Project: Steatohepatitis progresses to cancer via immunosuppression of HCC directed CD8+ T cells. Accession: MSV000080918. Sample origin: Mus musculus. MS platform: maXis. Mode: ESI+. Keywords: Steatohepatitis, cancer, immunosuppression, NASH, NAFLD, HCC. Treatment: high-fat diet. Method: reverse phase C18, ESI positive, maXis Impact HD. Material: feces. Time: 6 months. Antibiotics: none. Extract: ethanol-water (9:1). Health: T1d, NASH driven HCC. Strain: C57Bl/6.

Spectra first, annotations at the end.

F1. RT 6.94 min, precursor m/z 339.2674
[81.0716,4%] [95.0833,5%] [111.0790,4%](C7H11O+) [119.0819,6%] [121.1012,6%](C9H13+)
[123.1095,5%] [125.0968,6%](C8H13O+) [131.0860,12%](C10H11+) [133.0976,4%] [135.0798,5%](C9H11O+)
[135.1141,4%] [141.0918,4%] [171.1159,11%](C13H15+) [175.1486,10%](C13H19+) [199.1461,5%](C15H19+)
[203.1461,4%] [211.1458,4%] [212.0737,4%] [212.1542,4%] [226.1712,5%](C17H22+•)
[241.1951,6%](C18H25+ (loss of C6H10O)) [245.1885,4%](C17H25O+ (loss of C7H10)) [265.1928,18%](C20H25+ (loss of C4H10O)) [321.2555,46%](C24H33+ (loss of H2O)) [322.2496,4%]
[331.1771,5%] [337.2479,10%] [339.2657,100%](C24H35O+ precursor)
F2. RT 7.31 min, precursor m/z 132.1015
[81.9586,4%] [86.0968,91%](C5H12N+ (loss of CH2O2)) [87.1006,23%] [112.0303,6%] [113.9644,6%]
[115.9628,5%] [132.1001,100%](C6H14NO2+ precursor)
F3. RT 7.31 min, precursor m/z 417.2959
[105.0692,6%](C8H9+) [106.0515,22%](C6H6N2+•) [115.0860,20%](C5H11N2O+) [116.0321,12%] [119.0859,9%](C9H11+)
[145.0598,38%](C5H9N2O3+) [153.1246,6%] [163.0726,17%] [179.0331,8%](C9H7O4+) [201.1672,7%]
[224.1677,7%] [237.2216,21%](C16H29O+) [266.2450,14%] [284.2545,7%] [285.2414,11%](C17H33O3+)
[294.2436,7%](C18H32NO2+) [312.2102,8%] [312.2510,100%](C18H34NO3+) [313.2617,10%] [317.1498,8%]
[357.2646,6%](C20H37O5+ (loss of CH4N2O)) [381.2784,11%] [399.2829,53%](C21H39N2O5+ (loss of H2O)) [400.2845,14%] [403.8559,8%]
[415.2890,6%] [415.3516,19%] [417.2932,21%](C21H41N2O6+ precursor)
F4. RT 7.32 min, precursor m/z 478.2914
[85.0314,10%] [109.1067,9%] [137.1297,10%] [149.0923,17%] [163.1157,11%]
[167.1923,9%] [199.1037,9%] [209.0607,9%] [221.1507,10%] [226.1252,12%]
[254.0854,10%] [285.2467,9%] [289.1574,9%](C14H26O4P+) [303.2511,11%](C17H35O4+) [306.2835,18%]
[315.1992,11%] [337.2741,61%](C21H37O3+) [338.2779,23%] [385.1958,11%] [428.3635,10%]
[442.2650,9%] [458.3087,14%] [458.3498,18%] [460.2784,32%](C23H43NO6P+ (loss of H2O)) [475.3033,12%]
[476.3001,14%] [476.3710,9%] [478.2913,100%](C23H45NO7P+ precursor)
F5. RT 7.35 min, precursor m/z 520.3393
[81.0714,1%] [86.1001,2%] [104.1070,12%](C5H14NO+) [105.1098,1%] [119.0854,1%]
[120.9646,1%] [124.9992,6%](C2H6O4P+) [184.0726,52%](C5H15NO4P+) [185.0747,2%] [186.0828,1%]
[187.1468,1%] [189.0879,1%] [226.1518,1%] [237.1487,1%] [311.2838,1%]
[321.2446,1%] [337.2738,2%] [338.2758,1%] [481.2382,1%] [491.7415,1%]
[500.1819,1%] [501.2992,1%] [501.7906,1%] [502.3213,3%] [503.3324,1%]
[517.3546,5%] [518.3422,4%] [520.3378,100%](C26H51NO7P+ precursor)
F6. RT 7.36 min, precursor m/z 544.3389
[86.0985,5%] [104.1067,31%](C5H14NO+) [124.9977,7%] [149.1307,5%] [184.0720,100%](C5H15NO4P+)
[185.0751,4%] [187.1473,4%](C14H19+) [195.1420,4%] [219.1664,4%] [233.1879,5%](C16H25O+)
[235.0298,3%] [258.1108,5%] [275.1273,5%](C16H19O4+) [337.2732,4%](C21H37O3+) [341.2757,4%]
[364.3350,3%] [375.2788,4%] [483.2425,18%] [484.8401,4%] [505.3413,4%]
[523.3043,5%] [523.3537,4%] [526.3299,4%] [541.2839,4%] [541.3670,13%]
[542.2587,6%] [542.3247,24%] [544.3396,91%](C28H51NO7P+ precursor)
F7. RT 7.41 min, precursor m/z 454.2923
[109.1023,2%] [216.0643,2%] [257.2503,1%] [282.2756,3%] [307.2624,1%]
[313.2054,1%] [313.2723,100%](C19H37O3+) [314.2743,15%] [315.2773,1%] [401.3076,1%]
[436.2914,2%] [439.3269,1%] [454.2902,12%](C21H45NO7P+ precursor)
F8. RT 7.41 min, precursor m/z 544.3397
[81.0703,5%](C6H9+) [86.0955,5%](C5H12N+) [104.1078,25%](C5H14NO+) [119.0842,4%](C9H11+) [121.1012,5%](C9H13+)
[131.0854,10%](C10H11+) [162.1103,19%] [175.0942,4%] [184.0720,59%](C5H15NO4P+) [194.1060,4%]
[247.2177,4%] [253.1253,4%] [266.8267,4%] [311.2192,4%](C18H31O4+) [340.2660,4%]
[363.2875,5%](C23H39O3+) [365.2437,5%](C18H38O5P+) [368.6673,7%] [404.8590,4%] [483.2414,6%]
[505.3529,6%] [520.7057,4%] [527.2986,4%] [541.3286,15%] [541.4152,6%]
[542.3224,19%] [542.4787,5%] [544.3373,100%](C28H51NO7P+ precursor)
F9. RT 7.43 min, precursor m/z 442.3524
[79.0560,1%] [84.0896,2%] [85.0286,26%](C4H5O2+) [98.9852,1%] [109.0995,2%]
[137.1308,1%] [144.1011,2%](C7H14NO2+) [145.0477,7%] [150.0977,2%] [159.0405,2%]
[165.0921,2%] [171.8024,1%] [173.0931,2%] [180.1501,2%] [181.1698,2%]
[204.1223,2%](C9H18NO4+) [229.0506,2%] [251.1393,2%] [255.1651,2%] [257.1644,2%]
[299.2657,2%] [311.2743,1%](C23H35+) [323.1456,3%] [377.1706,1%] [426.2602,2%]
[440.3380,7%] [440.7071,2%] [442.3508,100%](C25H48NO5+ precursor)
F10. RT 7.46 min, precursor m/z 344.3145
[81.0708,1%] [86.0603,1%] [88.0761,6%](C4H10NO+) [135.1150,1%] [252.2669,2%](C17H34N+ (loss of C3H8O3))
[253.2595,1%] [254.2828,2%](C17H36N+ (loss of C3H6O3)) [264.2680,3%](C18H34N+ (loss of C2H8O3)) [265.2577,1%] [270.2769,3%](C17H36NO+ (loss of C3H6O2))
[271.2802,1%] [282.2776,23%](C18H36NO+ (loss of C2H6O2)) [283.2811,4%] [300.2877,39%](C18H38NO2+ (loss of C2H4O)) [301.2908,7%]
[302.2931,1%] [308.2900,1%] [326.3063,1%] [344.3145,100%](C20H42NO3+ precursor)
F11. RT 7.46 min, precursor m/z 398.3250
[85.0295,14%] [86.0307,1%] [92.9858,1%] [95.0849,2%](C7H11+) [129.0870,1%]
[135.1175,1%](C10H15+) [144.1001,2%] [149.1340,1%] [180.0975,1%] [227.1285,1%](C12H19O4+)
[237.2223,2%] [261.2246,1%] [266.2369,1%] [269.1824,1%] [293.1443,1%]
[305.9585,1%] [311.2581,1%](C19H35O3+ (loss of C4H9NO)) [317.2152,1%] [339.2489,4%] [348.1560,1%]
[359.1010,2%] [361.2722,1%] [362.0368,1%] [377.1823,1%] [379.3126,1%]
[380.3033,1%] [396.3138,3%] [398.3253,100%](C23H44NO4+ precursor)
F12. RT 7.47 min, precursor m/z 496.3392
[81.0690,1%] [86.0960,2%] [106.0510,2%] [124.9999,6%](C2H6O4P+) [184.0723,100%](C5H15NO4P+)
[185.0762,5%] [186.0752,1%] [311.2684,1%] [313.2744,13%](C19H37O3+) [314.2765,2%]
[393.2370,2%] [459.3561,1%] [478.3323,2%] [480.2677,2%] [494.2679,1%]
[496.3382,46%](C24H51NO7P+ precursor)
F13. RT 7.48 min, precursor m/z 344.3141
[83.0857,1%] [88.0761,5%](C4H10NO+) [90.0567,1%] [252.2664,2%](C17H34N+ (loss of C3H8O3)) [254.2832,1%]
[264.2682,2%](C18H34N+ (loss of C2H8O3)) [270.2772,3%](C17H36NO+ (loss of C3H6O2)) [271.2838,1%] [282.2776,21%](C18H36NO+ (loss of C2H6O2)) [283.2818,4%]
[300.2882,34%](C18H38NO2+ (loss of C2H4O)) [301.2910,7%] [302.2959,1%] [308.2909,1%] [326.3039,1%](C20H40NO2+ (loss of H2O))
[344.3139,100%](C20H42NO3+ precursor)
F14. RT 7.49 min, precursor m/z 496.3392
[86.0981,4%] [88.0406,6%] [98.9839,1%] [106.0503,3%] [124.9997,6%](C2H6O4P+)
[126.0064,1%] [155.0111,2%] [173.0193,2%] [177.1350,1%] [184.0717,100%](C5H15NO4P+)
[185.0738,5%] [239.2336,1%] [260.0508,1%] [293.2129,1%] [313.1937,1%]
[313.2726,34%](C19H37O3+) [314.2785,5%] [326.2647,5%] [393.2372,7%](C19H38O6P+) [394.2440,1%]
[395.2386,1%] [424.2926,1%] [480.2707,5%] [481.2747,3%] [493.3221,1%]
[494.3394,1%] [496.3392,49%](C24H51NO7P+ precursor)
F15. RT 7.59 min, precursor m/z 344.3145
[88.0771,9%] [95.0853,1%] [97.1019,1%] [107.0855,1%] [121.1021,2%]
[123.1190,1%] [252.2696,4%] [254.2851,2%](C17H36N+ (loss of C3H6O3)) [255.2746,1%] [264.2686,4%](C18H34N+ (loss of C2H8O3))
[265.2724,1%] [266.2823,1%] [270.2796,6%](C17H36NO+ (loss of C3H6O2)) [280.2932,2%] [282.2777,30%](C18H36NO+ (loss of C2H6O2))
[283.2780,5%] [284.2942,2%](C18H38NO+ (loss of C2H4O2)) [292.2964,2%] [298.3073,3%] [300.2888,38%](C18H38NO2+ (loss of C2H4O))
[301.2918,9%] [310.3101,5%] [311.3167,1%] [322.1759,1%] [326.3048,2%](C20H40NO2+ (loss of H2O))
[328.3186,8%] [329.3206,1%] [344.3142,100%](C20H42NO3+ precursor)
F16. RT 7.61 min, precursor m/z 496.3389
[86.0981,3%] [104.1071,25%](C5H14NO+) [105.1122,1%] [124.9997,7%](C2H6O4P+) [155.0089,1%]
[166.0642,1%] [184.0720,80%](C5H15NO4P+) [185.0751,5%] [258.1087,2%] [313.2704,6%]
[314.2757,1%] [478.3277,4%](C24H49NO6P+ (loss of H2O)) [479.3356,2%] [496.3387,100%](C24H51NO7P+ precursor)
F17. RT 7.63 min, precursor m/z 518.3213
[83.0871,2%] [86.0959,3%](C5H12N+) [104.1071,39%](C5H14NO+) [133.0984,2%] [137.1322,2%]
[146.9799,5%] [148.0764,2%] [162.9431,2%] [313.2708,7%](C19H37O3+) [383.2622,2%]
[397.2959,2%] [415.2224,2%](C19H37NaO6P+) [436.2856,2%] [457.2593,2%] [459.1590,2%]
[459.2482,42%](C21H41NaO7P+ (loss of C3H9N)) [460.2503,8%] [461.2422,2%] [467.3156,2%] [467.7536,2%]
[470.0425,2%] [484.3532,2%] [496.3387,2%] [497.3070,2%] [515.3136,9%]
[515.8168,4%] [516.3742,2%] [518.3198,100%](C24H50NNaO7P+ precursor)
F18. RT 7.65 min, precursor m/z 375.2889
[93.0721,4%] [101.0605,5%](C5H9O2+) [106.0603,5%] [119.0868,6%] [135.1153,22%](C10H15+)
[140.0680,4%] [142.9570,6%] [147.1147,14%] [161.1320,15%](C12H17+) [175.1594,5%]
[189.1591,8%] [205.1411,4%] [215.1785,12%](C16H23+) [221.1505,7%] [229.1638,6%]
[229.1956,7%](C17H25+) [247.0462,5%] [247.1795,5%] [257.2204,11%] [261.1911,7%]
[262.1891,4%] [275.1921,6%] [281.3346,5%] [339.2682,8%](C24H35O+ (loss of 2 H2O)) [357.2756,100%](C24H37O2+ (loss of H2O))
[358.2852,13%](C24H38O2+•) [364.2798,6%] [375.2904,12%](C24H39O3+ precursor)
F19. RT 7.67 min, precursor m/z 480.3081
[81.0724,7%] [83.0851,3%] [95.0891,2%] [97.1037,4%] [107.0879,2%]
[149.0953,5%](C10H13O+) [155.0056,3%] [161.1320,3%] [165.0905,3%] [184.0723,3%]
[189.1288,3%] [223.1771,2%] [225.2143,3%] [247.2375,3%] [299.2598,11%](C21H33N+•)
[308.2877,5%] [309.2854,3%] [317.2671,4%] [339.2324,4%] [339.2873,100%](C21H39O3+)
[340.2899,22%] [341.2976,5%] [462.3263,3%] [477.2646,3%] [477.3015,7%]
[478.2664,3%] [478.3383,3%] [480.3059,12%](C23H47NO7P+ precursor)
F20. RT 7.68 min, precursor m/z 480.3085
[81.0704,3%] [83.0865,2%] [95.0847,2%] [97.1029,2%] [149.0961,2%]
[149.1298,2%] [163.1472,2%] [164.0312,2%] [183.1001,2%] [225.2178,2%]
[244.1414,2%] [277.2161,3%] [289.2487,2%] [308.2881,3%] [339.2878,100%](C21H39O3+)
[340.2924,22%] [371.2937,2%] [379.2545,2%] [397.2723,2%] [417.7486,2%]
[434.2299,2%] [437.3390,2%] [461.3243,4%] [477.2635,2%] [477.3118,3%]
[478.2612,2%] [478.3150,4%] [480.3055,13%](C23H47NO7P+ precursor)
F21. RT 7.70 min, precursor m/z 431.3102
[79.0504,6%] [83.0868,8%] [86.0970,8%](C5H12N+) [106.0493,39%](C3H8NO3+) [143.0878,5%]
[145.0596,16%](C5H9N2O3+) [149.1320,9%](C11H17+) [150.0555,6%](C8H8NO2+) [162.0225,8%] [163.0707,22%](C5H11N2O4+)
[164.0748,6%] [249.1820,6%] [251.2327,12%] [298.2675,8%] [299.2608,10%](C21H33N+•)
[326.2028,9%] [326.2668,100%](C19H36NO3+) [327.2682,28%] [356.2322,7%] [394.3008,7%]
[397.3090,7%] [413.2981,92%](C22H41N2O5+ (loss of H2O)) [414.3095,12%] [415.2987,7%] [429.2565,12%]
[429.3127,7%] [429.3718,7%] [431.3118,20%](C22H43N2O6+ precursor)
F22. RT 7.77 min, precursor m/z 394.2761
[81.0715,95%] [95.0857,39%](C7H11+) [97.0983,18%] [107.0851,12%](C8H11+) [109.1005,78%](C8H13+)
[121.1005,38%](C9H13+) [122.0271,100%](C3H8NO2S+) [123.1164,81%](C9H15+) [133.0995,13%] [135.1145,28%]
[137.1324,16%](C10H17+) [147.1175,30%](C11H15+) [149.1319,75%](C11H17+) [163.1460,35%] [177.1621,19%](C13H21+)
[189.1635,19%](C14H21+) [191.1790,18%](C14H23+) [205.1913,20%] [209.1520,14%](C13H21O2+) [223.1533,10%]
[273.2553,45%](C20H33+) [274.2632,11%](C20H34+•) [299.1704,10%] [339.2582,20%] [357.2752,13%]
[377.2632,10%] [392.2510,19%] [394.2738,48%](C23H40NO2S+ precursor)

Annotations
F1 (339.2674): Tentative composition C24H35O+.
F2 (132.1015): Likely formula C6H13NO2 ([M+H]+, ion C6H14NO2+). Likely class: Carboxylic acids and derivatives.
Chance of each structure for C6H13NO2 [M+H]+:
Leucine, CC(C)CC(N)C(=O)O (0.31)
Isoleucine, CCC(C)C(N)C(=O)O (0.07)
not listed (0.62)
F3 (417.2959): Likely formula C21H40N2O6 ([M+H]+, ion C21H41N2O6+). Likely class: Carboxylic acids and derivatives.
Chance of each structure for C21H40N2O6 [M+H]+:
CCCCCCCCCCCCCC(O)CC(=O)NCC(=O)NC(CO)C(=O)O (in silico) (0.20)
CC(C)CCCCCCCCCCC(O)CC(=O)NCC(=O)NC(CO)C(=O)O (in silico) (0.04)
not listed (0.76)
F4 (478.2914): [M+H]+ of LPE 18:2, C23H44NO7P (rule-based lipid annotation). Double-bond position and branching are not determined.
F5 (520.3393): Level 3: LPC 18:2 | C26H50NO7P | [M+H]+.
F6 (544.3389): Level 3: LPC 20:4 | C28H50NO7P | [M+H]+. Double-bond position and branching are not determined.
F7 (454.2923): lysophosphatidylethanolamine; LPE 16:0; C21H44NO7P; [M+H]+.
F8 (544.3397): Lipid: LPC 20:4 (C28H50NO7P, [M+H]+).
F9 (442.3524): CAR 18:1;O, C25H47NO5, [M+H]+; acylcarnitine by its class-specific fragments. Only the carbons, unsaturation and extra oxygens of the chain are known.
F10 (344.3145): Composition C20H42NO3+; not identified further.
F11 (398.3250): acylcarnitine; CAR 16:1; C23H43NO4; [M+H]+.
F12 (496.3392): Composition C24H51NO7P+; not identified further. Likely class: Glycerophospholipids.
F13 (344.3141): Composition C20H42NO3+; not identified further.
F14 (496.3392): Composition C24H51NO7P+; not identified further. Likely class: Glycerophospholipids.
F15 (344.3145): Likely formula C20H41NO3 ([M+H]+, ion C20H42NO3+).
Chance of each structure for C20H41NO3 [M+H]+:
4-(hydroxymethyl)-2-methyl-6-tetradecyl-1,3-oxazinan-5-ol, CCCCCCCCCCCCCCC1OC(C)NC(CO)C1O (0.10)
not listed (0.90)
F16 (496.3389): [M+H]+ of LPC 16:0, C24H50NO7P (rule-based lipid annotation).
F17 (518.3213): [M+Na]+ of C24H50NO7P. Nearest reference: LPC 16:0; the fit is partial. Branching and the place of the chain on the backbone are not determined. Compound class: lysophosphatidylcholine.
F18 (375.2889): Composition C24H39O3+; not identified further. Likely class: Steroids and steroid derivatives.
F19 (480.3081): lysophosphatidylethanolamine; LPE 18:1; C23H46NO7P; [M+H]+. Double-bond position and branching are not determined.
F20 (480.3085): LPE 18:1, C23H46NO7P, [M+H]+; lysophosphatidylethanolamine by its class-specific fragments.
F21 (431.3102): Likely formula C22H42N2O6 ([M+H]+, ion C22H43N2O6+). Likely class: Carboxylic acids and derivatives.
Chance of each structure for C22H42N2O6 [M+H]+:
N-3-hydroxy-13-methyl-hexadecanoyl glycyl-serine, CC(C)CCCCCCCCCCCC(O)CC(=O)NCC(=O)NC(CO)C(=O)O (0.46)
CCCCCCCCCCCCCCC(O)CC(=O)NCC(=O)NC(CO)C(=O)O (in silico) (0.04)
not listed (0.50)
F22 (394.2761): Likely formula C23H39NO2S ([M+H]+, ion C23H40NO2S+). Likely class: Prenol lipids.
Chance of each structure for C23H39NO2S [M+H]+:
S-geranylgeranyl-cysteine, CC(C)=CCCC(C)=CCCC(C)=CCCC(C)=CCSCC(N)C(=O)O (0.45)
CC(C)=CCCC(C)=CCC(C=C(C)CCC=C(C)C)SCC(N)C(=O)O (0.06)
CC(C)=CCCC(C)=CCCC(C)=CCCC(C)=CCNC(CS)C(=O)O (0.06)
not listed (0.43)
